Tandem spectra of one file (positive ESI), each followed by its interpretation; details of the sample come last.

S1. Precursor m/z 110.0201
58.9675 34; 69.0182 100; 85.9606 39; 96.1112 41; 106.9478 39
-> Unassigned. Retention 4.1 min. Energy setting: 30.

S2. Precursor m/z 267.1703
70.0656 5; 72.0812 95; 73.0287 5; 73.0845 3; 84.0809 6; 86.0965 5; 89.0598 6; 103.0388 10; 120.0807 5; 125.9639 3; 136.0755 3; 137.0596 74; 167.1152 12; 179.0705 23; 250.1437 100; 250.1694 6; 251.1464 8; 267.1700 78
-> Unassigned. Retention 4.3 min. Energy setting: 30.

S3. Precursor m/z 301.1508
55.0549 10 [C4H7+]; 72.0812 100 [C4H10N+]; 87.0554 10 [C3H7N2O+]; 96.0807 38 [C6H10N+]; 113.1070 3; 133.0608 6 [C4H9N2O3+]; 141.1021 54 [C7H13N2O+]; 142.0496 3; 156.0767 5 [C6H10N3O2+]; 157.0609 8 [C6H9N2O3+]; 185.0556 37 [C7H9N2O4+]; 193.0970 7 [C10H13N2O2+]; 202.0821 73 [C7H12N3O4+ (loss of C5H9NO)]; 210.1236 5 [C10H16N3O2+ (loss of C2H5NO3)]; 211.1079 11 [C10H15N2O3+ (loss of C2H6N2O2)]; 239.1026 55 [C11H15N2O4+ (loss of CH6N2O)]; 256.1290 46 [C11H18N3O4+ (loss of CH3NO)]; 301.1506 32 [C12H21N4O5+ (precursor)]
-> Likely formula C12H20N4O5 ([M+H]+, ion C12H21N4O5+). Confidence 0.90. Retention 4.2 min. Energy setting: 30.
Structure candidates for C12H20N4O5 [M+H]+, most likely first: C=C(NC(=O)C(N)C(C)C)C(=O)NC(CC(N)=O)C(=O)O (in silico), p=0.11; C=C(NC(C(N)=O)C(C)C)C(=O)NC(CC(N)=O)C(=O)O (in silico), p=0.03; not listed, p=0.86

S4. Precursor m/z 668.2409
84.0445 33 [C4H6NO+]; 130.0650 84 [C9H8N+]; 144.0806 39 [C10H10N+]; 156.0809 29 [C11H10N+]; 170.0599 92 [C11H8NO+]; 191.0660 31; 210.0908 61 [C14H12NO+]; 240.1019 85 [C15H14NO2+]; 255.0607 26; 258.1124 53 [C15H16NO3+]; 303.1336 30 [C16H19N2O4+]; 312.0829 87; 340.0780 36; 584.1985 76 [C30H29F3N3O6+ (loss of CH8O4)]; 614.2096 93 [C31H31F3N3O7+ (loss of 3 H2O)]; 632.2223 29 [C31H33F3N3O8+ (loss of 2 H2O)]; 650.2300 100 [C31H35F3N3O9+ (loss of H2O)]; 668.2387 67 [C31H37F3N3O10+ (precursor)]
-> Formula C31H36F3N3O10 ([M+H]+), rings plus double bonds: 14. No structure assigned. Retention 4.4 min. Energy setting: 30.

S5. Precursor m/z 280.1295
72.0813 15 [C4H10N+]; 84.0809 19 [C5H10N+]; 86.0964 15 [C5H12N+]; 87.0554 43 [C3H7N2O+]; 91.0544 26 [C7H7+ benzyl/tropylium]; 120.0807 62 [C8H10N+ phenylalanine immonium]; 149.0237 22 [C8H5O3+]; 150.0269 17; 166.0863 39 [C9H12NO2+ (piece *NC(Cc1ccccc1)C(=O)O)]; 172.0761 15 [C11H10NO+]; 175.0867 64 [C10H11N2O+]; 182.0602 14 [C12H8NO+ (loss of CH10N2O3)]; 200.0704 100 [C12H10NO2+ (loss of CH8N2O2)]; 221.0921 38 [C11H13N2O3+ (piece *C(N)C(=O)NC(Cc1ccccc1)C(=O)O)]; 234.1242 17 [C12H16N3O2+ (loss of CH2O2)]; 245.0925 18 [C13H13N2O3+ (loss of H2O + NH3)]; 246.0759 78; 263.1028 38 [C13H15N2O4+ (loss of NH3)]
-> [M+H]+, C13H17N3O4, NC(=O)CC(N)C(=O)NC(Cc1ccccc1)C(=O)O, asparaginyl-phenylalanine [level 2]. Class: Carboxylic acids and derivatives. Retention 4.4 min. Energy setting: 30.

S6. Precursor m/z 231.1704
55.0549 4 [C4H7+]; 70.0655 1; 72.0812 100 [C4H10N+]; 73.0846 1; 84.0810 1; 86.0965 54 [C5H12N+]; 87.0997 3; 116.0706 3; 117.0739 3; 118.0751 3; 132.1019 8 [C6H14NO2+ (loss of C5H9NO)]; 174.1274 1; 185.1647 3; 231.1712 6 [C11H23N2O3+ (precursor)]
-> Likely formula C11H22N2O3 ([M+H]+, ion C11H23N2O3+). Class: Carboxylic acids and derivatives. Confidence 0.99. Retention 4.3 min. Energy setting: 30.
Structure candidates for C11H22N2O3 [M+H]+, most likely first: Valylleucine, CC(C)CC(NC(=O)C(N)C(C)C)C(=O)O, p=0.08; ValylIsoleucine, CCC(C)C(NC(=O)C(N)C(C)C)C(=O)O, p=0.05; not listed, p=0.87

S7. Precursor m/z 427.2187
69.0723 5; 70.0656 28 [C4H8N+]; 84.0445 7 [C4H6NO+]; 153.0893 5; 153.1028 5 [C8H13N2O+]; 163.0871 9 [C9H11N2O+]; 190.0968 8 [C10H12N3O+]; 206.0925 5 [C10H12N3O2+]; 208.1085 11 [C10H14N3O2+]; 220.1081 7 [C11H14N3O2+]; 246.1236 21 [C13H16N3O2+]; 248.1018 10; 264.1342 10 [C13H18N3O3+]; 266.1133 22 [C12H16N3O4+]; 292.1292 8 [C14H18N3O4+]; 310.1397 67 [C14H20N3O5+]; 311.1424 6; 427.2190 100 [C19H31N4O7+ (precursor)]
-> Ion formula C19H31N4O7+; adduct and structure open. Another ion of the same compound would help confirm this. Confidence 0.93. Retention 4.3 min. Energy setting: 30.

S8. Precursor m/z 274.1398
55.0549 5 [C4H7+]; 60.0451 3; 70.0657 6 [C4H8N+]; 72.0813 100 [C4H10N+]; 86.0966 11 [C5H12N+]; 96.0808 9 [C6H10N+]; 102.0548 3; 115.0864 10 [C5H11N2O+]; 117.1022 42 [C5H13N2O+]; 129.1023 3; 130.0499 4 [C5H8NO3+]; 130.1227 3; 132.1023 7 [C6H14NO2+]; 141.1019 9 [C7H13N2O+]; 143.0815 6 [C6H11N2O2+]; 158.0447 7 [C6H8NO4+]; 175.0721 3; 229.1183 13 [C10H17N2O4+ (loss of CH3NO)]
-> Likely formula C11H19N3O5 ([M+H]+, ion C11H20N3O5+). Class: Carboxylic acids and derivatives. Confidence 0.97. Retention 4.4 min. Energy setting: 30.

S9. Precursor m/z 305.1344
67.8931 19; 86.0965 66 [C5H12N+]; 88.0392 7 [C3H6NO2+]; 100.0394 16 [C4H6NO2+]; 102.0549 9 [C4H8NO2+]; 128.0343 19 [C5H6NO3+]; 132.1018 45 [C6H14NO2+]; 146.0447 100 [C5H8NO4+]; 166.0860 12 [C9H12NO2+]; 171.1126 15 [C8H15N2O2+]; 172.0398 8 [C10H6NO2+]; 199.1075 55 [C9H15N2O3+]; 212.0915 13 [C10H14NO4+ (loss of C2H7NO3)]; 241.1178 11 [C11H17N2O4+ (loss of CH2O2 + H2O)]; 245.1128 39 [C10H17N2O5+ (loss of C2H4O2)]; 259.1290 42 [C11H19N2O5+ (loss of CH2O2)]; 287.1233 7 [C12H19N2O6+ (loss of H2O)]; 305.1328 42 [C12H21N2O7+ (precursor)]
-> Likely formula C12H20N2O7 ([M+H]+, ion C12H21N2O7+). Class: Carboxylic acids and derivatives. Confidence 1.00. Retention 4.3 min. Energy setting: 30.
Structure candidates for C12H20N2O7 [M+H]+, most likely first: CCC(C)C(NC(=O)C(CC(=O)O)NCC(=O)O)C(=O)O (in silico), p=0.06; CC(C)CC(NC(=O)C(CC(=O)O)NCC(=O)O)C(=O)O, p=0.04; CCC(C)C(NC(=O)CNC(CC(=O)O)C(=O)O)C(=O)O (in silico), p=0.04; not listed, p=0.86

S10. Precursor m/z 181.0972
70.0657 2; 93.0702 3; 101.1365 2; 110.0968 6 [C7H12N+ (loss of C2HNO2)]; 123.0806 2; 130.9817 2; 136.0756 17 [C8H10NO+ (loss of CH3NO)]; 138.0913 100 [C8H12NO+ (loss of HNCO)]; 139.0951 4; 139.9824 3; 157.9927 5; 158.9767 3; 164.0709 17 [C9H10NO2+ (loss of NH3)]; 181.0980 4 [C9H13N2O2+ (precursor)]
-> Ion formula C9H13N2O2+; adduct and structure open. Confidence 1.00. Retention 4.2 min. Energy setting: 30.

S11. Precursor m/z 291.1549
58.0658 4 [C3H8N+]; 70.0655 10 [C4H8N+]; 74.0604 5 [C3H8NO+]; 84.0810 4 [C5H10N+]; 86.0602 100 [C4H8NO+]; 86.0968 17 [C5H12N+]; 88.0394 4; 102.0547 15 [C4H8NO2+]; 114.0548 2; 116.0706 8 [C5H10NO2+]; 130.0657 3; 132.0654 97 [C5H10NO3+]; 132.1019 8 [C6H14NO2+]; 142.0497 5 [C6H8NO3+]; 227.1389 6 [C11H19N2O3+ (loss of CH2O2 + H2O)]; 245.1490 18 [C11H21N2O4+ (loss of CH2O2)]; 273.1441 9 [C12H21N2O5+ (loss of H2O)]; 291.1539 25 [C12H23N2O6+ (precursor)]
-> Likely formula C12H22N2O6 ([M+H]+, ion C12H23N2O6+). Class: Carboxylic acids and derivatives. Confidence 0.99. Retention 4.3 min. Energy setting: 30.
Structure candidates for C12H22N2O6 [M+H]+, most likely first: CCC(C)C(NC(=O)CNC(C(=O)O)C(C)O)C(=O)O (in silico), p=0.07; CC(C)CC(NC(=O)CNC(C(=O)O)C(C)O)C(=O)O (in silico), p=0.06; not listed, p=0.87

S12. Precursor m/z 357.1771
70.0656 19 [C4H8N+]; 84.0446 22 [C4H6NO+]; 84.0810 10 [C5H10N+]; 85.0399 8 [C3H5N2O+]; 101.0711 14 [C4H9N2O+]; 102.0550 18 [C4H8NO2+]; 113.0347 16 [C4H5N2O2+]; 130.0499 32 [C5H8NO3+]; 141.1021 26 [C7H13N2O+]; 144.1020 10 [C7H14NO2+]; 147.0765 50 [C5H11N2O3+]; 169.0970 39 [C8H13N2O2+]; 187.1075 23 [C8H15N2O3+]; 211.1077 100 [C10H15N2O3+]; 228.1352 12 [C10H18N3O3+]; 309.1806 9; 340.1486 6; 357.1725 29
-> Likely formula C15H24N4O6 ([M+H]+, ion C15H25N4O6+). Class: Carboxylic acids and derivatives. Confidence 0.97. Retention 4.2 min. Energy setting: 30.
Structure candidates for C15H24N4O6 [M+H]+, most likely first: CC(C)CC1NC(=O)C(CC(=O)NC(CCC(N)=O)C(=O)O)NC1=O (in silico), p=0.12; not listed, p=0.88

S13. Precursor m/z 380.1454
70.0656 7 [C4H8N+]; 72.0813 5 [C4H10N+]; 86.0965 4 [C5H12N+]; 110.0711 3; 123.0438 3; 125.0345 19 [C5H5N2O2+]; 129.0655 6 [C5H9N2O2+]; 136.0756 100 [C8H10NO+]; 157.0608 6 [C6H9N2O3+]; 165.0550 11 [C9H9O3+]; 181.0607 22 [C8H9N2O3+]; 182.0810 38 [C9H12NO3+]; 199.0712 53 [C8H11N2O4+]; 215.0848 9; 261.0904 4; 334.1395 5 [C16H20N3O5+ (loss of CH2O2)]; 362.1348 4; 380.1448 15 [C17H22N3O7+ (precursor)]
-> Tentative composition C17H22N3O7+. Confidence 0.75. Retention 4.3 min. Energy setting: 30.

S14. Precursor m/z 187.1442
55.9351 4; 69.0704 4 [C5H9+]; 72.0448 9 [C3H6NO+]; 83.0857 8; 86.0965 77 [C5H12N+]; 88.0216 35; 118.0650 3; 123.9453 2; 128.1069 81 [C7H14NO+ (piece *CCCCCNC(C)=O)]; 128.9509 2; 144.0809 2; 145.1335 100 [C7H17N2O+ (loss of C2H2O)]; 146.0599 9; 146.9615 3; 163.9403 4; 169.1335 3 [C9H17N2O+ (loss of H2O)]; 181.9506 2; 187.1440 21 [C9H19N2O2+ (precursor)]
-> N-(5-acetamidopentyl)acetamide, C9H18N2O2, [M+H]+, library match (level 2). SMILES CC(=O)NCCCCCNC(C)=O. Compound class: Carboxylic acids and derivatives. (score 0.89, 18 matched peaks). Retention 4.1 min. Energy setting: 30.

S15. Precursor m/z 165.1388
59.0498 4; 73.0840 2; 82.0654 3; 84.0811 16 [C5H10N+ (loss of C5H7N)]; 91.0552 2; 96.0812 3; 103.0546 3; 109.1010 3; 118.9632 3; 120.0808 44 [C8H10N+ (loss of C2H7N)]; 137.0596 3; 137.0963 3; 141.9794 6; 142.9669 16; 148.1121 100 [C10H14N+ (loss of NH3)]; 149.1158 5; 158.8038 2; 165.1391 7 [C10H17N2+ (precursor)]
-> Ion formula C10H17N2+; adduct and structure open. Confidence 1.00. Retention 4.1 min. Energy setting: 30.

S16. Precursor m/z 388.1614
72.0812 3 [C4H10N+]; 83.0605 5 [C4H7N2+]; 84.0445 5 [C4H6NO+]; 86.0964 5 [C5H12N+]; 95.0603 4 [C5H7N2+]; 110.0713 73 [C5H8N3+]; 134.0602 5 [C8H8NO+]; 137.0820 3 [C6H9N4+]; 138.0658 3 [C6H8N3O+]; 205.0718 6 [C9H9N4O2+]; 226.0976 32 [C13H12N3O+]; 254.0922 10 [C14H12N3O2+]; 271.1185 14 [C14H15N4O2+]; 297.1344 8 [C16H17N4O2+ (loss of C2H5NO3)]; 299.1139 14 [C15H15N4O3+ (loss of C3H7NO2)]; 343.1404 47 [C17H19N4O4+ (loss of CH3NO)]; 344.1409 3; 388.1612 100 [C18H22N5O5+ (precursor)]
-> Ion formula C18H22N5O5+; adduct and structure open. Confidence 0.96. Retention 4.4 min. Energy setting: 30.

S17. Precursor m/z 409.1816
84.0810 18 [C5H10N+]; 86.0967 23 [C5H12N+]; 96.0443 43 [C5H6NO+]; 116.0706 7 [C5H10NO2+]; 120.0805 18 [C8H10N+]; 122.0602 6 [C7H8NO+]; 130.0861 11 [C6H12NO2+]; 132.1021 7 [C6H14NO2+]; 147.1127 11 [C6H15N2O2+]; 166.0500 8 [C8H8NO3+]; 166.0862 10 [C9H12NO2+]; 210.1122 9 [C11H16NO3+]; 247.1281 8 [C10H19N2O5+]; 325.1403 100 [C15H21N2O6+ (loss of CH8O4)]; 326.1405 10; 355.1489 10 [C16H23N2O7+ (loss of 3 H2O)]; 373.1606 36 [C16H25N2O8+ (loss of 2 H2O)]; 391.1649 9
-> Likely formula C16H28N2O10 ([M+H]+, ion C16H29N2O10+). Confidence 0.91. Retention 4.2 min. Energy setting: 30.
Structure candidates for C16H28N2O10 [M+H]+, most likely first: N-(1-deoxyfructos-1-yl)-isoleucyl-aspartate, CCC(C)C(NCC1(O)OCC(O)C(O)C1O)C(=O)NC(CC(=O)O)C(=O)O, p=0.11; CC(C)CC(NC(=O)C(CC(=O)O)NCC(=O)C(O)C(O)C(O)CO)C(=O)O (in silico), p=0.07; not listed, p=0.82

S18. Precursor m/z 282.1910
70.0655 2; 84.0806 2; 86.0964 5; 89.0597 100 [C4H9O2+]; 90.0632 2; 107.0700 2; 120.0804 4; 130.0861 3; 133.0858 49; 151.0963 2; 177.1125 11 [C8H17O4+]; 195.1221 2; 219.1121 2; 239.1488 30 [C10H23O6+ (loss of C2H5N)]; 240.1517 2; 243.7387 2; 263.7918 2
-> Likely formula C12H24O6 ([M+NH4]+, ion C12H28NO6+). Class: Organooxygen compounds. Confidence 0.95. Retention 4.5 min. Energy setting: 30.
Structure candidates for C12H24O6 [M+NH4]+, most likely first: 18-Crown-6, C1COCCOCCOCCOCCOCCO1, p=0.54; not listed, p=0.46

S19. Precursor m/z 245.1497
58.0659 6 [C3H8N+]; 60.0450 6 [C2H6NO+]; 69.0705 10 [C5H9+]; 72.0447 15 [C3H6NO+]; 72.0813 4; 84.0811 5 [C5H10N+]; 85.0288 4 [C4H5O2+]; 86.0602 22 [C4H8NO+]; 86.0965 100 [C5H12N+]; 100.0390 14 [C4H6NO2+]; 128.1069 99 [C7H14NO+]; 145.1333 17 [C7H17N2O+]; 168.1018 16 [C9H14NO2+ (loss of C2H7NO2)]; 185.1283 61 [C9H17N2O2+ (loss of C2H4O2)]; 186.1132 6 [C9H16NO3+ (loss of C2H5NO)]; 227.1391 98 [C11H19N2O3+ (loss of H2O)]; 227.2119 5; 245.1499 12 [C11H21N2O4+ (precursor)]
-> Ion formula C11H21N2O4+; adduct and structure open. Class: Fatty Acyls. Confidence 1.00. Retention 4.4 min. Energy setting: 30.

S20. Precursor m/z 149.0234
65.0392 6 [C5H5+ (loss of C3O3)]; 92.8687 5; 121.0283 23 [C7H5O2+ (loss of CO)]; 149.0235 100 [C8H5O3+ (precursor)]
-> Ion formula C8H5O3+; adduct and structure open. Confidence 1.00. Retention 4.1 min. Energy setting: 30.

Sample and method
Acquired on: Thermo Scientific Q Exactive Plus
